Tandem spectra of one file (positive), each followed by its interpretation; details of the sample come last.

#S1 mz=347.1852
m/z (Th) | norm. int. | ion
81.070 | 193 | C6H9+
93.070 | 208 | C7H9+
95.086 | 207 | C7H11+
105.070 | 189 | C8H9+
107.086 | 265 | C8H11+
109.065 | 160 | C7H9O+
109.101 | 169 | C8H13+
119.086 | 208 | C9H11+
121.101 | 257 | C9H13+
133.101 | 203 | C10H13+
135.081 | 161 | C9H11O+
145.102 | 247 | C11H13+
147.081 | 165 | C10H11O+
147.117 | 169 | C11H15+
157.101 | 199 | C12H13+
159.117 | 261 | C12H15+
161.096 | 193 | C11H13O+
171.117 | 201 | C13H15+
173.096 | 161 | C12H13O+
173.132 | 178 | C13H17+
175.112 | 171 | C12H15O+
183.117 | 156 | C14H15+
185.133 | 183 | C14H17+
197.133 | 177 | C15H17+
213.127 | 151 | C15H17O+
227.144 | 151 | C16H19O+
241.159 | 169 | C17H21O+
269.154 | 255 | C18H21O2+ loss of C2H6O3
283.170 | 360 | C19H23O2+ loss of CH2O2 + H2O
287.165 | 239 | C18H23O3+ loss of C2H4O2
301.180 | 392 | C19H25O3+ loss of CH2O2
311.165 | 267 | C20H23O3+ loss of 2 H2O
311.201 | 158 | 
329.175 | 681 | C20H25O4+ loss of H2O
329.211 | 237 | 
347.186 | 999 | C20H27O5+ precursor
ID: Ion formula C20H27O5+; adduct and structure open. Eluted at 479 s.

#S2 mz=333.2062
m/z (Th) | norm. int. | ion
81.070 | 380 | C6H9+
83.049 | 297 | C5H7O+
93.070 | 338 | C7H9+
95.086 | 463 | C7H11+
105.070 | 304 | C8H9+
107.086 | 526 | C8H11+
109.065 | 336 | C7H9O+
109.101 | 357 | C8H13+
119.086 | 502 | C9H11+
121.101 | 375 | C9H13+
123.081 | 285 | C8H11O+
131.086 | 377 | C10H11+
133.101 | 454 | C10H13+
135.081 | 327 | C9H11O+
145.101 | 500 | C11H13+
149.096 | 307 | C10H13O+
157.101 | 417 | C12H13+
159.117 | 494 | C12H15+
161.096 | 293 | C11H13O+
171.117 | 465 | C13H15+
173.133 | 314 | C13H17+
185.133 | 318 | C14H17+
187.112 | 342 | C13H15O+
213.127 | 359 | C15H17O+
227.143 | 324 | C16H19O+
241.159 | 290 | C17H21O+ loss of C3H8O3
255.140 | 310 | 
269.154 | 513 | C18H21O2+ loss of C2H8O2
269.190 | 313 | C19H25O+ loss of CH2O2 + H2O
287.164 | 609 | C18H23O3+ loss of C2H6O
287.201 | 292 | C19H27O2+ loss of CH2O2
297.149 | 320 | 
297.185 | 595 | C20H25O2+ loss of 2 H2O
315.159 | 834 | 
315.196 | 985 | C20H27O3+ loss of H2O
333.207 | 999 | C20H29O4+ precursor
ID: Ion formula C20H29O4+; adduct and structure open. Eluted at 467 s.

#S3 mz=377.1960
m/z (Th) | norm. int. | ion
81.070 | 480 | C6H9+
93.070 | 238 | C7H9+
95.049 | 217 | C6H7O+
95.086 | 253 | C7H11+
105.070 | 226 | C8H9+
107.086 | 336 | C8H11+
109.065 | 238 | C7H9O+
109.101 | 237 | C8H13+
119.086 | 227 | C9H11+
121.101 | 232 | C9H13+
123.080 | 227 | C8H11O+
131.086 | 205 | C10H11+
133.101 | 305 | C10H13+
135.080 | 194 | C9H11O+
143.086 | 202 | C11H11+
145.101 | 309 | C11H13+
147.117 | 223 | C11H15+
149.096 | 186 | C10H13O+
157.102 | 282 | C12H13+
159.117 | 238 | C12H15+
161.096 | 230 | C11H13O+
171.117 | 252 | C13H15+
173.096 | 219 | C12H13O+
173.133 | 172 | C13H17+
175.112 | 185 | C12H15O+
183.117 | 169 | C14H15+
257.153 | 169 | C17H21O2+
281.154 | 166 | C19H21O2+ loss of C2H8O4
295.170 | 185 | C20H23O2+ loss of CH6O4
299.164 | 245 | C19H23O3+ loss of C2H6O3
313.180 | 273 | C20H25O3+ loss of CH2O2 + H2O
331.191 | 236 | C20H27O4+ loss of CH2O2
341.175 | 305 | C21H25O4+ loss of 2 H2O
359.186 | 488 | C21H27O5+ loss of H2O
359.223 | 184 | 
377.196 | 999 | C21H29O6+ precursor
ID: Ion formula C21H29O6+; adduct and structure open. Eluted at 469 s.

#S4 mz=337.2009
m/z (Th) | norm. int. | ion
81.070 | 219 | C6H9+
93.070 | 220 | C7H9+
95.086 | 240 | C7H11+
97.028 | 228 | C5H5O2+
99.044 | 356 | C5H7O2+
105.070 | 191 | C8H9+
107.086 | 209 | C8H11+
109.065 | 181 | C7H9O+
109.101 | 170 | C8H13+
119.086 | 227 | C9H11+
121.101 | 197 | C9H13+
123.081 | 191 | C8H11O+
133.101 | 280 | C10H13+
145.101 | 194 | C11H13+
151.076 | 320 | C9H11O2+
153.091 | 433 | C9H13O2+
159.117 | 195 | C12H15+
161.096 | 173 | C11H13O+
171.117 | 179 | C13H15+
173.133 | 189 | C13H17+
175.112 | 205 | C12H15O+
179.107 | 177 | C11H15O2+
189.128 | 221 | C13H17O+
207.138 | 221 | C13H19O2+
217.122 | 172 | C14H17O2+
231.138 | 174 | C15H19O2+
235.133 | 819 | C14H19O3+
245.153 | 165 | C16H21O2+ loss of C3H8O3
273.149 | 175 | C17H21O3+ loss of C2H8O2
273.182 | 161 | 
301.180 | 244 | C19H25O3+ loss of 2 H2O
319.154 | 242 | 
319.191 | 268 | C19H27O4+ loss of H2O
319.236 | 294 | 
320.157 | 161 | 
337.201 | 999 | C19H29O5+ precursor
ID: Ion formula C19H29O5+; adduct and structure open. Eluted at 479 s.

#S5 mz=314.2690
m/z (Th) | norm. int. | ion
95.086 | 173 | C7H11+
97.101 | 105 | C7H13+
130.086 | 46 | C6H12NO2+
140.107 | 300 | C8H14NO+
158.118 | 999 | C8H16NO2+
237.149 | 45 | 
261.149 | 66 | 
279.159 | 112 | 
296.238 | 88 | 
297.169 | 59 | 
ID: Ion formula C18H36NO3+; adduct and structure open. Eluted at 477 s.

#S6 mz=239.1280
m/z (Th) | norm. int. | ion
83.049 | 324 | C5H7O+
93.070 | 194 | C7H9+
95.049 | 271 | C6H7O+
95.086 | 163 | C7H11+
97.065 | 143 | C6H9O+
105.034 | 372 | C7H5O+
105.070 | 164 | C8H9+
107.086 | 263 | C8H11+
109.065 | 136 | C7H9O+
109.101 | 311 | C8H13+
113.060 | 174 | C6H9O2+
119.086 | 361 | C9H11+
121.101 | 263 | C9H13+
123.081 | 249 | C8H11O+
133.101 | 299 | C10H13+
137.096 | 170 | C9H13O+
139.076 | 181 | C8H11O2+
145.101 | 157 | C11H13+ loss of C2H6O4
147.081 | 155 | C10H11O+ loss of C3H8O3
147.117 | 132 | C11H15+ loss of C2H4O4
151.112 | 201 | C10H15O+ loss of C3H4O3
153.091 | 179 | C9H13O2+ loss of C4H6O2
161.096 | 263 | C11H13O+ loss of C2H6O3
161.133 | 153 | C12H17+ loss of CH2O4
163.075 | 318 | C10H11O2+ loss of C3H8O2
163.112 | 159 | C11H15O+ loss of C2H4O3
165.091 | 232 | C10H13O2+ loss of C3H6O2
175.148 | 157 | 
179.107 | 683 | C11H15O2+ loss of C2H4O2
181.086 | 153 | C10H13O3+ loss of C3H6O
193.122 | 270 | C12H17O2+ loss of CH2O2
197.117 | 814 | C11H17O3+ loss of C2H2O
203.143 | 161 | 
221.118 | 285 | C13H17O3+ loss of H2O
221.154 | 343 | 
239.127 | 999 | C13H19O4+ precursor
ID: C13H19O4+; most likely C13H18O4 as [M+H]+. No structure assigned. Eluted at 466 s.

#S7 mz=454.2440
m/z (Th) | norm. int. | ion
81.070 | 247 | C6H9+
93.070 | 253 | C7H9+
95.086 | 308 | C7H11+
105.070 | 247 | C8H9+
107.086 | 357 | C8H11+
109.065 | 264 | C7H9O+
109.102 | 257 | C8H13+
119.086 | 272 | C9H11+
121.102 | 266 | C9H13+
123.080 | 230 | C8H11O+
133.101 | 314 | C10H13+
135.081 | 231 | C9H11O+
147.117 | 252 | C11H15+
151.075 | 210 | C9H11O2+
157.102 | 253 | C12H13+
159.081 | 217 | C11H11O+
159.117 | 236 | C12H15+
171.117 | 254 | C13H15+
173.096 | 219 | C12H13O+
187.112 | 239 | C13H15O+
197.133 | 213 | C15H17+
281.153 | 225 | 
313.181 | 252 | C20H25O3+
327.159 | 235 | C20H23O4+
327.196 | 235 | C21H27O3+
341.175 | 267 | C21H25O4+
355.191 | 385 | C22H27O4+ loss of CH9NO4
359.187 | 287 | C21H27O5+ loss of C2H9NO3
373.201 | 647 | C22H29O5+ loss of CH7NO3
383.184 | 251 | 
387.182 | 247 | 
391.216 | 324 | 
401.194 | 583 | 
405.197 | 301 | 
419.208 | 999 | C23H31O7+ loss of H2O + NH3
437.226 | 473 | 
ID: C23H36NO8+; most likely C23H32O8 as [M+NH4]+. No structure assigned. Eluted at 468 s.

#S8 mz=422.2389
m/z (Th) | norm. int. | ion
101.060 | 49 | C5H9O2+
111.044 | 122 | C6H7O2+
129.055 | 62 | C6H9O3+
155.070 | 304 | C8H11O3+
173.081 | 363 | C8H13O4+
187.097 | 999 | C9H15O4+
245.139 | 255 | C12H21O5+
345.170 | 50 | 
387.174 | 42 | 
405.190 | 46 | 
ID: C19H36NO9+; most likely C19H32O9 as [M+NH4]+. No structure assigned. Class: Carboxylic acids and derivatives. Eluted at 474 s.

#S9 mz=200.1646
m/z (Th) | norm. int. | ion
79.054 | 73 | C6H7+
81.070 | 999 | C6H9+
83.086 | 72 | C6H11+
85.065 | 548 | C5H9O+
91.054 | 115 | C7H7+
93.070 | 51 | C7H9+
95.086 | 952 | C7H11+
97.065 | 89 | C6H9O+
99.081 | 96 | C6H11O+
105.070 | 151 | C8H9+ loss of C3H13NO2
107.086 | 67 | C8H11+ loss of C3H11NO2
119.086 | 152 | C9H11+ loss of C2H11NO2
121.101 | 126 | C9H13+ loss of C2H9NO2
123.117 | 163 | C9H15+ loss of C2H7NO2
128.951 | 51 | 
137.133 | 87 | C10H17+ loss of CH5NO2
147.117 | 638 | C11H15+ loss of 2 H2O + NH3
165.128 | 450 | C11H17O+ loss of H2O + NH3
183.138 | 237 | C11H19O2+ loss of NH3
200.165 | 92 | C11H22NO2+ precursor
ID: Ion formula C11H22NO2+; adduct and structure open. Eluted at 465 s.

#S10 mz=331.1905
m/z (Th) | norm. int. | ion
81.070 | 213 | C6H9+
93.070 | 212 | C7H9+
95.049 | 180 | C6H7O+
95.086 | 502 | C7H11+
105.070 | 223 | C8H9+
107.086 | 276 | C8H11+
109.065 | 208 | C7H9O+
109.101 | 163 | C8H13+
119.086 | 279 | C9H11+
121.101 | 232 | C9H13+
123.080 | 149 | C8H11O+
133.101 | 208 | C10H13+
135.081 | 154 | C9H11O+
145.101 | 201 | C11H13+
147.117 | 185 | C11H15+
157.102 | 265 | C12H13+
159.117 | 225 | C12H15+
161.096 | 172 | C11H13O+
169.101 | 151 | C13H13+
171.117 | 249 | C13H15+
173.133 | 147 | C13H17+
175.112 | 152 | C12H15O+
183.117 | 186 | C14H15+
185.133 | 165 | C14H17+
197.133 | 190 | C15H17+
213.128 | 169 | C15H17O+
225.128 | 171 | C16H17O+
229.123 | 172 | C15H17O2+
267.176 | 180 | C19H23O+ loss of CH2O2 + H2O
271.170 | 210 | C18H23O2+ loss of C2H4O2
285.149 | 152 | C18H21O3+ loss of C2H6O
285.185 | 304 | C19H25O2+ loss of CH2O2
295.173 | 215 | 
313.144 | 228 | 
313.180 | 563 | C20H25O3+ loss of H2O
331.191 | 999 | C20H27O4+ precursor
ID: Ion formula C20H27O4+; adduct and structure open. Eluted at 469 s.

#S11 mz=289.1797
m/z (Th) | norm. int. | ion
81.070 | 55 | C6H9+
93.070 | 54 | C7H9+
95.049 | 149 | C6H7O+
95.086 | 66 | C7H11+
105.070 | 55 | C8H9+
107.086 | 76 | C8H11+
109.065 | 580 | C7H9O+
109.101 | 259 | C8H13+
119.086 | 81 | C9H11+
121.101 | 55 | C9H13+
133.101 | 88 | C10H13+
137.096 | 114 | C9H13O+
145.101 | 98 | C11H13+
147.081 | 77 | C10H11O+
151.076 | 999 | C9H11O2+
157.101 | 59 | C12H13+
159.117 | 70 | C12H15+
161.096 | 54 | C11H13O+
169.101 | 54 | C13H13+
171.117 | 74 | C13H15+
173.096 | 81 | C12H13O+
175.076 | 93 | C11H11O2+
183.117 | 55 | C14H15+
185.133 | 68 | C14H17+
187.112 | 78 | C13H15O+
203.143 | 93 | C14H19O+ loss of C4H6O2
213.128 | 66 | C15H17O+ loss of C3H8O2
229.123 | 65 | C15H17O2+ loss of C3H8O
229.158 | 81 | C16H21O+ loss of C2H4O2
231.138 | 106 | C15H19O2+ loss of C3H6O
233.117 | 59 | C14H17O3+ loss of C4H8
243.138 | 62 | C16H19O2+ loss of C2H6O
243.175 | 57 | C17H23O+ loss of CH2O2
271.134 | 85 | 
271.170 | 162 | C18H23O2+ loss of H2O
289.180 | 391 | C18H25O3+ precursor
ID: Ion formula C18H25O3+; adduct and structure open. Eluted at 479 s.

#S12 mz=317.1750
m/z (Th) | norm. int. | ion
81.070 | 282 | C6H9+
93.070 | 229 | C7H9+
95.086 | 244 | C7H11+
97.065 | 314 | C6H9O+
105.070 | 256 | C8H9+
107.086 | 279 | C8H11+
109.065 | 200 | C7H9O+
109.101 | 229 | C8H13+
119.086 | 264 | C9H11+
121.101 | 210 | C9H13+
131.086 | 215 | C10H11+
133.101 | 324 | C10H13+
141.055 | 750 | C7H9O3+
143.086 | 236 | C11H11+
145.101 | 249 | C11H13+
147.117 | 192 | C11H15+
155.086 | 192 | C12H11+
157.101 | 356 | C12H13+
159.065 | 269 | C7H11O4+
159.117 | 284 | C12H15+
171.117 | 298 | C13H15+
173.096 | 206 | C12H13O+
173.133 | 201 | C13H17+
183.117 | 195 | C14H15+
185.133 | 210 | C14H17+
187.060 | 613 | 
197.133 | 381 | C15H17+
211.149 | 243 | C16H19+
215.143 | 317 | C15H19O+
219.102 | 214 | C13H15O3+ loss of C6H10O
243.121 | 582 | 
271.170 | 364 | C18H23O2+ loss of CH2O2
281.154 | 189 | C19H21O2+ loss of 2 H2O
299.164 | 527 | C19H23O3+ loss of H2O
299.201 | 409 | 
317.175 | 999 | C19H25O4+ precursor
ID: Ion formula C19H25O4+; adduct and structure open. Eluted at 471 s.

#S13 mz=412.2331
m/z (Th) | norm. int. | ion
93.070 | 266 | C7H9+
95.086 | 299 | C7H11+
105.070 | 264 | C8H9+
119.086 | 282 | C9H11+
121.101 | 286 | C9H13+
133.101 | 323 | C10H13+
157.101 | 274 | C12H13+
159.117 | 282 | C12H15+
171.117 | 309 | C13H15+
187.112 | 275 | C13H15O+
243.138 | 268 | 
257.154 | 260 | 
271.170 | 322 | C18H23O2+
285.149 | 272 | C18H21O3+
285.185 | 254 | C19H25O2+
299.164 | 441 | C19H23O3+
303.159 | 335 | C18H23O4+
313.180 | 412 | C20H25O3+ loss of CH9NO4
317.138 | 316 | C18H21O5+ loss of C3H13NO2
317.175 | 454 | C19H25O4+ loss of C2H9NO3
327.159 | 266 | C20H23O4+ loss of CH11NO3
331.154 | 418 | C19H23O5+ loss of C2H11NO2
331.191 | 605 | C20H27O4+ loss of CH7NO3
335.148 | 255 | C18H23O6+ loss of C3H11NO
335.186 | 336 | C19H27O5+ loss of C2H7NO2
341.175 | 348 | C21H25O4+ loss of H9NO3
345.170 | 439 | C20H25O5+ loss of CH9NO2
349.164 | 371 | C19H25O6+ loss of C2H9NO
349.202 | 377 | C20H29O5+ loss of CH5NO2
359.186 | 752 | C21H27O5+ loss of 2 H2O + NH3
363.143 | 341 | 
363.181 | 516 | C20H27O6+ loss of CH7NO
377.159 | 677 | 
377.197 | 999 | C21H29O6+ loss of H2O + NH3
395.170 | 662 | 
395.209 | 399 | 
ID: C21H34NO7+; most likely C21H30O7 as [M+NH4]+. No structure assigned. Eluted at 463 s.

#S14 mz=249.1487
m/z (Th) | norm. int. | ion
83.086 | 62 | C6H11+
93.070 | 54 | C7H9+
95.049 | 999 | C6H7O+
105.034 | 133 | C7H5O+
105.070 | 52 | C8H9+
107.086 | 87 | C8H11+
111.081 | 105 | C7H11O+
119.086 | 64 | C9H11+
121.101 | 49 | C9H13+
123.081 | 53 | C8H11O+
133.101 | 75 | C10H13+
137.096 | 59 | C9H13O+
145.101 | 73 | C11H13+
147.081 | 45 | C10H11O+
147.117 | 50 | C11H15+
149.096 | 50 | C10H13O+
153.091 | 86 | C9H13O2+ loss of C6H8O
161.096 | 50 | C11H13O+ loss of C4H8O2
161.133 | 48 | C12H17+ loss of C3H4O3
165.091 | 44 | C10H13O2+ loss of C5H8O
171.117 | 53 | C13H15+ loss of C2H6O3
175.076 | 45 | C11H11O2+ loss of C4H10O
175.112 | 54 | C12H15O+ loss of C3H6O2
182.097 | 196 | 
185.133 | 54 | C14H17+ loss of CH2O2 + H2O
189.091 | 53 | C12H13O2+ loss of C3H8O
189.128 | 86 | C13H17O+ loss of C2H4O2
191.107 | 61 | C12H15O2+ loss of C3H6O
203.143 | 79 | C14H19O+ loss of CH2O2
204.081 | 73 | 
207.081 | 99 | 
207.138 | 93 | C13H19O2+ loss of C2H2O
213.127 | 44 | C15H17O+ loss of 2 H2O
231.138 | 153 | C15H19O2+ loss of H2O
232.076 | 569 | 
249.148 | 426 | C15H21O3+ precursor
ID: Ion formula C15H21O3+; adduct and structure open. Eluted at 468 s.

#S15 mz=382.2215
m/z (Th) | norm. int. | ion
93.070 | 203 | C7H9+
95.086 | 176 | C7H11+
107.086 | 243 | C8H11+
109.101 | 184 | C8H13+
119.049 | 239 | C8H7O+
119.086 | 151 | C9H11+
121.101 | 195 | C9H13+
123.081 | 145 | C8H11O+
133.101 | 224 | C10H13+
145.101 | 178 | C11H13+
157.101 | 156 | C12H13+
159.117 | 200 | C12H15+
171.117 | 180 | C13H15+
192.138 | 878 | C12H18NO+
199.112 | 157 | C14H15O+
217.123 | 163 | C14H17O2+
255.139 | 144 | C17H19O2+
255.173 | 154 | 
259.169 | 168 | C17H23O2+
269.154 | 151 | C18H21O2+
273.185 | 226 | C18H25O2+
283.170 | 300 | C19H23O2+ loss of CH9NO4
287.128 | 149 | C17H19O4+ loss of C3H13NO2
287.165 | 284 | C18H23O3+ loss of C2H9NO3
301.144 | 167 | C18H21O4+ loss of C2H11NO2
301.180 | 632 | C19H25O3+ loss of CH7NO3
305.175 | 206 | C18H25O4+ loss of C2H7NO2
311.165 | 155 | C20H23O3+ loss of H9NO3
319.154 | 283 | C18H23O5+ loss of C2H9NO
319.191 | 398 | C19H27O4+ loss of CH5NO2
329.175 | 727 | C20H25O4+ loss of 2 H2O + NH3
333.169 | 153 | C19H25O5+ loss of CH7NO
347.149 | 267 | 
347.186 | 999 | C20H27O5+ loss of H2O + NH3
365.159 | 372 | 
365.197 | 686 | C20H29O6+ loss of NH3
ID: Ion formula C20H32NO6+; adduct and structure open. Eluted at 475 s.

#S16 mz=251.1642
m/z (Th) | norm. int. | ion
81.070 | 147 | C6H9+
93.070 | 199 | C7H9+
95.049 | 152 | C6H7O+
95.085 | 192 | C7H11+
105.070 | 178 | C8H9+
107.086 | 229 | C8H11+
109.065 | 198 | C7H9O+
109.101 | 183 | C8H13+
119.086 | 267 | C9H11+
121.065 | 123 | C8H9O+
121.101 | 224 | C9H13+
123.080 | 166 | C8H11O+
131.086 | 180 | C10H11+
133.101 | 210 | C10H13+
135.080 | 192 | C9H11O+
145.101 | 313 | C11H13+
147.117 | 204 | C11H15+
149.096 | 194 | C10H13O+
159.081 | 130 | 
159.117 | 184 | C12H15+ loss of C3H8O3
163.112 | 179 | C11H15O+ loss of C4H8O2
167.070 | 130 | C9H11O3+ loss of C6H12
173.096 | 129 | C12H13O+ loss of C3H10O2
173.133 | 289 | C13H17+ loss of C2H6O3
175.112 | 138 | C12H15O+ loss of C3H8O2
177.091 | 205 | C11H13O2+ loss of C4H10O
187.112 | 139 | C13H15O+ loss of C2H8O2
187.148 | 215 | C14H19+ loss of CH2O2 + H2O
191.107 | 321 | C12H15O2+ loss of C3H8O
191.143 | 241 | C13H19O+ loss of C2H4O2
205.123 | 232 | C13H17O2+ loss of C2H6O
205.159 | 210 | C14H21O+ loss of CH2O2
215.143 | 239 | C15H19O+ loss of 2 H2O
233.118 | 212 | 
233.154 | 674 | C15H21O2+ loss of H2O
251.164 | 999 | C15H23O3+ precursor
ID: C15H23O3+; most likely C15H22O3 as [M+H]+. No structure assigned. Eluted at 478 s.

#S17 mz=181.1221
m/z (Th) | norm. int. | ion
79.054 | 12 | C6H7+
81.070 | 24 | C6H9+
93.070 | 45 | C7H9+ loss of C4H8O2
95.086 | 55 | C7H11+ loss of C4H6O2
107.086 | 114 | C8H11+ loss of C3H6O2
109.101 | 11 | C8H13+ loss of C3H4O2
111.968 | 17 | 
119.086 | 13 | C9H11+ loss of C2H6O2
121.065 | 14 | C8H9O+ loss of C3H8O
121.101 | 83 | C9H13+ loss of C2H4O2
123.080 | 26 | C8H11O+ loss of C3H6O
125.060 | 24 | C7H9O2+ loss of C4H8
135.117 | 227 | C10H15+ loss of CH2O2
137.132 | 10 | C10H17+ loss of CO2
139.075 | 41 | C8H11O2+ loss of C3H6
145.101 | 59 | C11H13+ loss of 2 H2O
153.127 | 13 | C10H17O+ loss of CO
163.112 | 183 | C11H15O+ loss of H2O
181.122 | 999 | C11H17O2+ precursor
ID: Level 2: Dihydroactinidiolide | C11H16O2 | [M+H]+ | C1CC(C)(C)C2=CC(=O)OC2(C)C1 Stereochemistry is not determined. Class: Organoheterocyclic compounds > Benzofurans. Eluted at 478 s.

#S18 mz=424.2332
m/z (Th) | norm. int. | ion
81.070 | 222 | C6H9+
93.070 | 250 | C7H9+
95.049 | 217 | C6H7O+
107.086 | 254 | C8H11+
109.065 | 266 | C7H9O+
119.086 | 245 | C9H11+
121.101 | 229 | C9H13+
133.101 | 248 | C10H13+
135.080 | 217 | C9H11O+
145.101 | 268 | C11H13+
157.101 | 234 | C12H13+
171.117 | 202 | C13H15+
173.097 | 206 | C12H13O+
183.117 | 219 | C14H15+
215.107 | 202 | C14H15O2+
269.154 | 227 | 
283.170 | 226 | C19H23O2+
297.185 | 317 | C20H25O2+
301.180 | 202 | C19H25O3+
315.159 | 258 | C19H23O4+
325.180 | 393 | C21H25O3+ loss of CH9NO4
329.175 | 289 | C20H25O4+ loss of C2H9NO3
343.154 | 330 | C20H23O5+ loss of C2H11NO2
343.191 | 542 | C21H27O4+ loss of CH7NO3
347.185 | 236 | C20H27O5+ loss of C2H7NO2
353.175 | 248 | C22H25O4+ loss of H9NO3
357.172 | 210 | 
361.165 | 341 | C20H25O6+ loss of C2H9NO
361.202 | 327 | C21H29O5+ loss of CH5NO2
371.185 | 595 | C22H27O5+ loss of 2 H2O + NH3
371.224 | 237 | 
375.140 | 236 | 
389.158 | 410 | 
389.196 | 999 | C22H29O6+ loss of H2O + NH3
407.161 | 706 | 
407.208 | 537 | C22H31O7+ loss of NH3
ID: C22H34NO7+; most likely C22H30O7 as [M+NH4]+. No structure assigned. Eluted at 463 s.

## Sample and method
Source given for the study: environmental samples
Mass spectrometer: Q Exactive
Study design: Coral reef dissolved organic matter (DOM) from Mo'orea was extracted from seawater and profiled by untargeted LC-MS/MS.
Setting: coral reef, Mo'orea
Method: Q Exactive LC-MS/MS, PPL extract
Material: seawater DOM (PPL extract)
Dataset: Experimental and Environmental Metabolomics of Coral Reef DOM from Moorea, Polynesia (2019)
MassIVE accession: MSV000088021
